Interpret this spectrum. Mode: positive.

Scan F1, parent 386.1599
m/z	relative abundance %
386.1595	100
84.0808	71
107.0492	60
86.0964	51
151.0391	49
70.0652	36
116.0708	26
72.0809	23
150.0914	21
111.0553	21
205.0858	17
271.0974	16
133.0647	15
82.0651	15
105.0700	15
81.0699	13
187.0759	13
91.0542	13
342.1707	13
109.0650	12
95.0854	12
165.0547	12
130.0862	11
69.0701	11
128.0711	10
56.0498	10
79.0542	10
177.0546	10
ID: Formula only (level 4): ion C21H24NO6+; adduct uncertain. RT 4.2 min.
Assigned peaks: 386.1595: precursor; 342.1707: C20H24NO4+ (loss of CO2); 271.0974: C16H15O4+; 205.0858: C12H13O3+; 187.0759: C12H11O2+; 177.0546: C10H9O3+; 165.0547: C9H9O3+; 151.0391: C8H7O3+; 150.0914: C9H12NO+; 133.0647: C9H9O+; 130.0862: C6H12NO2+; 128.0711: C6H10NO2+; 116.0708: C5H10NO2+; 109.0650: C7H9O+; 107.0492: C7H7O+; 105.0700: C8H9+; 95.0854: C7H11+; 91.0542: C7H7+; 86.0964: C5H12N+; 84.0808: C5H10N+; 82.0651: C5H8N+; 81.0699: C6H9+; 79.0542: C6H7+; 72.0809: C4H10N+; 70.0652: C4H8N+; 69.0701: C5H9+; 56.0498: C3H6N+

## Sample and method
Organism or sample type: Mus musculus
MS platform: Q Exactive
Method: Q Exactive
Material: feces
Strain: C57BL/6J
Project: Hyperglycemic Gut Antibiotic Resilience
